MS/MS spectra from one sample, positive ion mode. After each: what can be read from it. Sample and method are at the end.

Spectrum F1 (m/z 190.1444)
58.0657 <94>(C3H8N+ loss of C6H12O3) 69.0703 <100>(C5H9+ loss of C4H11NO3) 97.0650 <639>(C6H9O+ loss of C3H11NO2) 109.1016 <78>(C8H13+ loss of CH7NO3) 110.0091 <80> 111.1171 <299>(C8H15+ loss of CH5NO3) 114.0917 <999>(C6H12NO+ loss of C3H8O2) 115.0950 <96>
128.0197 <186> 154.1229 <359>(C9H16NO+ loss of 2 H2O)
Best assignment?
C9H20NO3+; most likely C9H19NO3 as [M+H]+. No structure assigned. (p = 0.94). Observed at 94 s.

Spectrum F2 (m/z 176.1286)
55.0548 <389>(C4H7+ loss of C4H11NO3) 59.0497 <43>(C3H7O+ loss of C5H11NO2) 62.0241 <999>(CH4NO2+ loss of C7H14O) 69.0703 <67>(C5H9+ loss of C3H9NO3) 97.1014 <347>(C7H13+ loss of CH5NO3) 98.1047 <33> 115.1121 <42>(C7H15O+ loss of CH3NO2)
Annotation?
Composition C8H18NO3+; not identified further. Class: Carboxylic acids and derivatives. (p = 1.00). Observed at 163 s.

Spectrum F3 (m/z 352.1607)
55.0548 <193>(C4H7+) 62.0241 <999>(CH4NO2+) 69.0703 <80>(C5H9+) 80.9482 <70> 90.9768 <69> 91.8920 <100> 97.1014 <759>(C7H13+) 98.1047 <75>
115.1122 <249>(C7H15O+) 176.1285 <665>(C8H18NO3+ loss of C6H8O6)
What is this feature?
C14H26NO9+; most likely C14H25NO9 as [M+H]+. No structure assigned. (p = 0.97). Observed at 164 s.

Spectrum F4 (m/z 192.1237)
57.0340 <50>(C3H5O+ loss of C5H13NO3) 62.0242 <54>(CH4NO2+ loss of C7H14O2) 67.0547 <56>(C5H7+ loss of C3H11NO4) 69.0703 <531>(C5H9+ loss of C3H9NO4) 95.0857 <999>(C7H11+ loss of CH7NO4) 96.0891 <67> 113.0964 <457>(C7H13O+ loss of CH5NO3) 114.0998 <36>
131.1071 <86>(C7H15O2+ loss of CH3NO2) 174.1129 <37>
Which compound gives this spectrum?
Composition C8H18NO4+; not identified further. (p = 1.00). Observed at 170 s.

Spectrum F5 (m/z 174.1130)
57.0341 <48>(C3H5O+ loss of C5H11NO2) 62.0242 <46>(CH4NO2+ loss of C7H12O) 67.0547 <95>(C5H7+ loss of C3H9NO3) 69.0703 <885>(C5H9+ loss of C3H7NO3) 70.0736 <55> 95.0857 <999>(C7H11+ loss of CH5NO3) 96.0891 <80> 113.0964 <370>(C7H13O+ loss of CH3NO2)
114.0998 <31>
Which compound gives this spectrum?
Composition C8H16NO3+; not identified further. (p = 1.00). Observed at 171 s.

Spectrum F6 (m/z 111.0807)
55.0184 <39>(C3H3O+ loss of C4H8) 55.0548 <189>(C4H7+ loss of C3H4O) 57.0341 <23>(C3H5O+ loss of C4H6) 69.0339 <33>(C4H5O+ loss of C3H6) 83.0858 <79>(C6H11+ loss of CO) 91.0544 <94> 93.0701 <301>(C7H9+ loss of H2O) 94.0734 <25>
95.0493 <45>(C6H7O+ loss of CH4) 111.0807 <999>(C7H11O+ (precursor))
Annotation?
Composition C7H11O+; not identified further. (p = 1.00). Observed at 178 s.

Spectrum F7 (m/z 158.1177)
55.0548 <999>(C4H7+ loss of C4H9NO2) 56.0581 <47> 62.0241 <40> 69.0703 <274>(C5H9+ loss of C3H7NO2) 97.1014 <938>(C7H13+ loss of CH3NO2) 98.1047 <76> 115.1121 <47>(C7H15O+ loss of HNCO) 158.1178 <317>(C8H16NO2+ (precursor))
What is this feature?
Composition C8H16NO2+; not identified further. (p = 1.00). Observed at 184 s.

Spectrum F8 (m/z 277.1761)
55.0548 <356>(C4H7+) 62.0242 <727>(CH4NO2+) 69.0703 <109>(C5H9+) 80.9481 <80> 97.1014 <980>(C7H13+ loss of C5H12N2O5) 115.1121 <176>(C7H15O+ loss of C5H10N2O4) 158.1179 <999>(C8H16NO2+ loss of C4H9NO3) 159.1211 <100>
176.1286 <350>(C8H18NO3+ loss of C4H7NO2) 216.1599 <141>(C11H22NO3+ loss of CH3NO2)
Which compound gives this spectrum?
C12H25N2O5+; most likely C12H24N2O5 as [M+H]+. No structure assigned. Class: Carboxylic acids and derivatives. (p = 0.94). Observed at 194 s.
Possible structures for C12H24N2O5 [M+H]+ (probability): CCCC(C)(COC(N)=O)COC(=O)NC(C)CO (in silico): 0.19 | CC(O)CC(C)(COC(N)=O)COC(=O)NC(C)C: 0.03 | other: 0.78

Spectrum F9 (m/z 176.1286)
55.0548 <471>(C4H7+ loss of C4H11NO3) 58.0657 <129>(C3H8N+ loss of C5H10O3) 59.0498 <130>(C3H7O+ loss of C5H11NO2) 62.0242 <999>(CH4NO2+ loss of C7H14O) 97.1014 <308>(C7H13+ loss of CH5NO3) 111.0444 <147> 115.0757 <116>(C6H11O2+ loss of C2H7NO) 117.0700 <122>
125.0030 <145> 128.9512 <150>
Annotation?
C8H18NO3+; most likely C8H17NO3 as [M+H]+. No structure assigned. Class: Carboxylic acids and derivatives. (p = 0.91). Observed at 195 s.
Possible structures for C8H17NO3 [M+H]+ (probability): [2-(hydroxymethyl)-2-methylpentyl] carbamate, CCCC(C)(CO)COC(N)=O: 0.10 | [2-ethyl-2-(hydroxymethyl)butyl] carbamate, CCC(CC)(CO)COC(N)=O: 0.04 | other: 0.86

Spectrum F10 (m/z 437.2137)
55.0548 <200>(C4H7+) 62.0242 <650>(CH4NO2+) 97.1013 <742>(C7H13+) 104.0707 <129>(C4H10NO2+) 115.1119 <245>(C7H15O+) 158.1178 <498>(C8H16NO2+) 176.1285 <999>(C8H18NO3+) 177.1316 <88>
200.1650 <688>(C11H22NO2+) 261.1812 <97>(C12H25N2O4+ loss of C6H8O6)
What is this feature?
C18H33N2O10+; most likely C18H32N2O10 as [M+H]+. No structure assigned. Class: Carboxylic acids and derivatives. (p = 0.93). Observed at 204 s.
Possible structures for C18H32N2O10 [M+H]+ (probability): CCCC(C)(COC(=O)NC(C)C)COC(=O)NC1OC(C(=O)O)C(O)C(O)C1O: 0.45 | other: 0.55

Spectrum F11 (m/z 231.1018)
121.1014 <92> 137.0966 <148> 149.1328 <62> 157.0499 <67> 170.0729 <47> 177.1279 <139> 185.0966 <999>(C13H13O+ loss of CH2O2) 186.1000 <150>
195.1386 <345> 196.1421 <71>
Which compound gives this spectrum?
C14H15O3+; most likely C14H14O3 as [M+H]+. No structure assigned. Class: Naphthalenes. (p = 0.92). Observed at 218 s.

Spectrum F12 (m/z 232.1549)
55.0548 <220>(C4H7+ loss of C7H15NO4) 83.0858 <999>(C6H11+ loss of C5H11NO4) 84.0891 <62> 101.0963 <539>(C6H13O+ loss of C5H9NO3) 104.0707 <41> 111.0806 <104>(C7H11O+ loss of C4H11NO3) 129.0914 <50>(C7H13O2+ loss of C4H9NO2) 147.1020 <51>(C7H15O3+ loss of C4H7NO)
151.0326 <41> 214.1440 <75>(C11H20NO3+ loss of H2O)
Which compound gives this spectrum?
Composition C11H22NO4+; not identified further. (p = 0.99). Observed at 227 s.

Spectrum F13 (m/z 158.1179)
55.0548 <999>(C4H7+ loss of C4H9NO2) 56.0582 <50> 69.0703 <223>(C5H9+ loss of C3H7NO2) 72.0812 <98>(C4H10N+ loss of C4H6O2) 90.9768 <87> 97.1014 <861>(C7H13+ loss of CH3NO2) 98.0966 <60>(C6H12N+ loss of C2H4O2) 98.1047 <60>
113.9640 <55> 158.1179 <296>(C8H16NO2+ (precursor))
Which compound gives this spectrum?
Composition C8H16NO2+; not identified further. (p = 1.00). Observed at 234 s.

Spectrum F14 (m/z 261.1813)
55.0548 <337>(C4H7+) 62.0242 <999>(CH4NO2+ loss of C11H21NO2) 69.0703 <93>(C5H9+ loss of C7H16N2O4) 97.1014 <827>(C7H13+ loss of C5H12N2O4) 98.1047 <68> 104.0708 <75>(C4H10NO2+ loss of C8H15NO2) 115.1121 <190>(C7H15O+ loss of C5H10N2O3) 158.1179 <303>(C8H16NO2+ loss of C4H9NO2)
176.1286 <404>(C8H18NO3+ loss of C4H7NO) 200.1652 <182>(C11H22NO2+ loss of CH3NO2)
Annotation?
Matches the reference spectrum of Carisoprodol. Formula C12H24N2O4, ion [M+H]+, structure NC(=O)OCC(C)(CCC)COC(=O)NC(C)C. (Carboxylic acids and derivatives). Observed at 235 s.

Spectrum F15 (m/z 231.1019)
170.0730 <56> 185.0966 <999>(C13H13O+ loss of CH2O2) 186.0999 <150> 231.1018 <49>(C14H15O3+ (precursor))
Identity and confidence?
Composition C14H15O3+; not identified further. Class: Naphthalenes. (p = 1.00). Observed at 258 s.

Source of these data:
Organism: Homo sapiens
Instrument: Q Exactive
Material: serum
Dataset: U19 T1000 Serum Untargeted Metabolomics
Repository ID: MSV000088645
